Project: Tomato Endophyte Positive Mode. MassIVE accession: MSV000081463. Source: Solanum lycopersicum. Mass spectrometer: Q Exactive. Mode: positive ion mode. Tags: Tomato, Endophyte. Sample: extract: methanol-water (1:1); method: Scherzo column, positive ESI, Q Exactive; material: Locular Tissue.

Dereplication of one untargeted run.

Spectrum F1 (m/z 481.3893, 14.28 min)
71.0860 18 C5H11+
79.0545 41 C6H7+
81.0701 83 C6H9+
83.0858 28 C6H11+
85.1015 12 C6H13+
93.0700 12 C7H9+
95.0493 12 C6H7O+
95.0857 98 C7H11+
97.0649 59 C6H9O+
97.1013 15 C7H13+
99.0442 11 C5H7O2+
105.0702 19 C8H9+
107.0857 11 C8H11+
109.1014 23 C8H13+
113.0601 8 C6H9O2+
121.1012 15 C9H13+
123.0806 100 C8H11O+
123.1168 11 C9H15+
125.0599 43 C7H9O2+
141.0914 23 C8H13O2+
143.0705 28 C7H11O3+
149.1329 9 C11H17+
169.0868 8 C9H13O3+
187.0971 17 C9H15O4+
207.1019 9 C12H15O3+
303.3034 8
321.3153 15 C22H41O+
447.3455 22 C28H47O4+
Result: Level 4: C29H53O5+.

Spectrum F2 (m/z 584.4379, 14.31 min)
71.0859 26 C5H11+
73.0650 3
81.0701 3
83.0859 2
85.1013 20 C6H13+
87.0441 14 C4H7O2+
89.0598 38 C4H9O2+
91.9253 2
95.0858 3
97.1013 3
103.0391 100 C4H7O3+
103.0754 12 C5H11O2+
111.1170 2
117.0913 3
131.0704 6 C6H11O3+
133.0861 22 C6H13O3+
147.0654 7 C6H11O4+
147.1019 2
177.1124 8 C8H17O4+
191.0914 2
271.2632 3
385.2072 2
447.3495 11
584.4376 3 C29H62NO10+ (precursor)
Result: C29H62NO10+; most likely C29H58O10 as [M+NH4]+. No structure assigned.
Chance of each structure for C29H58O10 [M+NH4]+: CCCCCCCCCCCCCOCCOCCOCCOCCOCCOCCOCCOCC(=O)O: 0.50; something else: 0.50

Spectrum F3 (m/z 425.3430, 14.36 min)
71.0858 22 C5H11+
81.0701 42 C6H9+
85.1014 24 C6H13+
93.0700 14 C7H9+
95.0856 40 C7H11+
97.1012 13 C7H13+
105.0701 29 C8H9+
107.0857 28 C8H11+
109.0651 13 C7H9O+
109.1013 14 C8H13+
119.0855 10 C9H11+
121.1014 12 C9H13+
129.0698 10 C10H9+
133.1014 12 C10H13+
143.0859 22 C11H11+
145.1013 11 C11H13+
149.1329 12 C11H17+
155.0855 13 C12H11+
157.1014 33 C12H13+
159.1175 14 C12H15+
171.1164 11 C13H15+
173.0963 11 C12H13O+
185.1321 13 C14H17+
197.1321 10 C15H17+
239.1800 32 C18H23+
285.1857 25 C19H25O2+
379.3362 41 C28H43+
425.3413 100 C29H45O2+ (precursor)
Result: Ion formula C29H45O2+; adduct and structure open.

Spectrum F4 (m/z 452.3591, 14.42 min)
71.0859 38 C5H11+
85.1013 30 C6H13+
87.0443 30 C4H7O2+
89.0597 46 C4H9O2+
97.1013 4
103.0392 100 C4H7O3+
103.0754 61 C5H11O2+
107.0706 4 C4H11O3+
121.0860 19 C5H13O3+
131.0705 15 C6H11O3+
133.0860 29 C6H13O3+
147.0661 7 C6H11O4+
151.0960 4
183.9619 3
207.1222 31 C9H19O5+
235.1184 16 C10H19O6+
253.1280 33 C10H21O7+
394.4386 3
435.3284 4
447.3479 7
Result: C23H50NO7+; most likely C23H46O7 as [M+NH4]+. No structure assigned.
Chance of each structure for C23H46O7 [M+NH4]+: CCCCCCCCCCCCCOCCOCCOCCOCCOCC(=O)O: 0.30; CCCCCCCCCCCCCOC(=O)COCCOCCOCCOCCO: 0.18; something else: 0.52

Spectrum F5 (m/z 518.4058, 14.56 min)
71.0859 15 C5H11+
81.0698 9 C6H9+
83.0857 20 C6H11+
85.1015 6 C6H13+
95.0856 18 C7H11+
97.1014 44 C7H13+
107.0855 13 C8H11+
109.1016 8 C8H13+
125.0964 45 C8H13O+
189.1129 33 C9H17O4+
227.1282 84 C12H19O4+
245.1393 53 C12H21O5+
313.2735 60 C19H37O3+
376.4108 4
447.3478 4
483.3694 100 C28H51O6+
Result: Ion formula C28H56NO7+; adduct and structure open. Likely class: Glycerolipids.

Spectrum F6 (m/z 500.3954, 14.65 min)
71.0862 4 C5H11+
79.0545 8 C6H7+
81.0702 57 C6H9+
83.0494 4
93.0703 3
95.0859 3
97.0647 3
99.0439 3
99.0806 4
101.0598 20 C5H9O2+
107.0860 3
109.1015 3
111.0806 4 C7H11O+
119.0859 3
121.1012 10 C9H13+
129.0547 10 C6H9O3+
139.0756 6 C8H11O2+
149.0964 25 C10H13O+
163.1120 16 C11H15O+
167.1070 72 C10H15O2+
181.1227 3
191.1069 27 C12H15O2+
197.1168 3
209.1178 100 C12H17O3+
227.1284 24 C12H19O4+
447.3464 8 C28H47O4+
465.3590 19 C28H49O5+
483.3733 5
Result: C28H54NO6+; most likely C28H50O6 as [M+NH4]+. No structure assigned.

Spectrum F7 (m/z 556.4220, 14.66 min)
71.0860 8 C5H11+
74.0967 9
76.9357 4
79.0545 7 C6H7+
80.9727 4
81.0702 17 C6H9+
83.0858 8 C6H11+
85.1013 6 C6H13+
89.0598 7
93.0702 20 C7H9+
95.0857 26 C7H11+
105.0703 7 C8H9+
107.0492 6 C7H7O+
107.0859 16 C8H11+
119.0858 6 C9H11+
121.1013 18 C9H13+
135.1168 41 C10H15+
145.1015 29 C11H13+
163.1119 60 C11H15O+
181.1230 6 C11H17O2+
209.1190 6
227.1287 68 C12H19O4+
283.1534 43 C15H23O5+
313.2737 100 C19H37O3+
521.3857 72 C31H53O6+
556.4258 9 C31H58NO7+ (precursor)
Result: C31H58NO7+; most likely C31H54O7 as [M+NH4]+. No structure assigned. Likely class: Glycerolipids.

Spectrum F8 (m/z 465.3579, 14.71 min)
71.0860 6 C5H11+
79.0545 7 C6H7+
81.0702 23 C6H9+
93.0700 9 C7H9+
95.0856 12 C7H11+
97.0650 13 C6H9O+
99.0438 5 C5H7O2+
101.0234 7 C4H5O3+
101.0599 11 C5H9O2+
105.0702 8 C8H9+
107.0857 15 C8H11+
109.1013 21 C8H13+
119.0857 8 C9H11+
121.0648 8 C8H9O+
121.1013 14 C9H13+
125.0599 31 C7H9O2+
129.0548 3
131.0857 13 C10H11+
135.1169 7 C10H15+
145.1016 11 C11H13+
149.0963 48 C10H13O+
163.1121 17 C11H15O+
167.1070 7 C10H15O2+
173.0963 6 C12H13O+
191.1070 20 C12H15O2+
209.1176 100 C12H17O3+
447.3487 8 C28H47O4+
465.3578 45 C28H49O5+ (precursor)
Result: Formula only (level 4): ion C28H49O5+; adduct uncertain. Possibly an in-source product of F6.

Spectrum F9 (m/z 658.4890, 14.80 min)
70.8980 5
71.0859 8 C5H11+
79.0545 10 C6H7+
81.0702 29 C6H9+
95.0856 50 C7H11+
97.1015 7 C7H13+
105.0702 11 C8H9+
109.1005 5 C8H13+
123.0805 100 C8H11O+
125.0959 8 C8H13O+
141.0909 10 C8H13O2+
151.0752 7 C9H11O2+
187.0975 12 C9H15O4+
239.2348 7
243.1227 11 C12H19O5+
266.7436 5
313.2736 21 C19H37O3+
385.2234 39 C20H33O7+
402.0990 5
455.3778 9
481.3536 32 C28H49O6+
507.8981 6
623.4518 9 C36H63O8+
Result: C36H68NO9+; most likely C36H64O9 as [M+NH4]+. No structure assigned.

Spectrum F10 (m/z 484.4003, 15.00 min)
81.0703 14 C6H9+
83.0859 7 C6H11+
85.0649 61 C5H9O+
99.0443 100 C5H7O2+
101.0602 48 C5H9O2+
105.0702 16 C8H9+
107.0855 12 C8H11+
109.0653 9 C7H9O+
113.0597 33 C6H9O2+
125.0590 8 C7H9O2+
127.0755 7 C7H11O2+
133.1014 60 C10H13+
147.1168 26 C11H15+
165.1269 11 C11H17O+
175.1122 58 C12H15O+
175.1250 8
193.1227 62 C12H17O2+
209.0573 7
211.1324 56 C12H19O3+
231.7902 8
268.7218 7
269.0978 7
280.1852 7
332.0098 7
393.7716 7
416.8173 8
447.3481 11
477.2740 7
Result: C28H54NO5+; most likely C28H50O5 as [M+NH4]+. No structure assigned.

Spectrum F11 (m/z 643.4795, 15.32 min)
71.0860 11 C5H11+
79.0546 20 C6H7+
81.0703 26 C6H9+
83.0857 39 C6H11+
85.1014 8 C6H13+
93.0702 7 C7H9+
95.0859 22 C7H11+
97.1014 89 C7H13+
107.0856 35 C8H11+
109.1013 11 C8H13+
125.0964 100 C8H13O+
143.1071 8 C8H15O2+
153.0917 24 C9H13O2+
171.1016 7 C9H15O3+
189.1123 95 C9H17O4+
227.1283 70 C12H19O4+
239.2372 6 C16H31O+
245.1398 21 C12H21O5+
313.2733 27 C19H37O3+
347.2188 9
369.2285 68 C20H33O6+
387.2385 51 C20H35O7+
447.3511 7
455.3769 37
456.9590 6
483.3696 39 C28H51O6+
585.5186 6
625.4722 47
Result: C36H67O9+; most likely C36H66O9 as [M+H]+. No structure assigned.

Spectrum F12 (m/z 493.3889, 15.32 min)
71.0861 5 C5H11+
79.0548 6 C6H7+
81.0703 21 C6H9+
93.0699 5 C7H9+
95.0861 5 C7H11+
97.0652 7 C6H9O+
101.0237 6 C4H5O3+
101.0601 6 C5H9O2+
107.0858 13 C8H11+
109.1014 19 C8H13+
119.0859 5 C9H11+
121.0647 4
121.1016 19 C9H13+
125.0601 34 C7H9O2+
131.0860 14 C10H11+
135.1174 3
145.1016 7 C11H13+
149.0963 36 C10H13O+
163.1122 17 C11H15O+
167.1075 4
173.0984 4
189.8043 4
191.1075 26 C12H15O2+
209.1175 100 C12H17O3+
452.1982 3
493.3890 38 C30H53O5+ (precursor)
Result: Level 4: C30H53O5+.

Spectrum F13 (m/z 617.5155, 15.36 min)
79.0545 11 C6H7+
81.0703 61 C6H9+
83.0859 25 C6H11+
91.0545 6 C7H7+
93.0701 25 C7H9+
95.0855 48 C7H11+
97.1019 6 C7H13+
105.0700 7 C8H9+
107.0858 21 C8H11+
109.1015 19 C8H13+
111.1172 6 C8H15+
119.0858 8 C9H11+
121.1016 25 C9H13+
131.0861 8 C10H11+
133.1017 6 C10H13+
135.1168 11 C10H15+
145.1015 8 C11H13+
147.1167 7 C11H15+
159.1177 7 C12H15+
163.1484 7 C12H19+
261.2211 11 C18H29O+
335.2591 7 C21H35O3+
337.2744 6 C21H37O3+
438.0172 5
448.3534 5
543.4781 6 C36H63O3+
599.5068 11 C39H67O4+
617.5171 100 C39H69O5+ (precursor)
Result: Best ion formula, uncertain: C39H69O5+.

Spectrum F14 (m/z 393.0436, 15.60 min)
117.0341 2
135.0444 10 C8H7O2+
145.0291 9 C9H5O2+
149.0243 11 C8H5O3+
150.0272 4
163.0394 67 C9H7O3+
185.0213 18 C9H6NaO3+
231.0115 100 C6H8NaO8+
393.0446 7 C15H14NaO11+ (precursor)
Result: C15H14NaO11+; most likely C15H14O11 as [M+Na]+. No structure assigned.
Chance of each structure for C15H14O11 [M+Na]+: 2-O-Caffeoylhydroxycitric acid, O=C(O)CC(O)(C(=O)O)C(OC(=O)C=Cc1ccc(O)c(O)c1)C(=O)O: 0.30; something else: 0.70
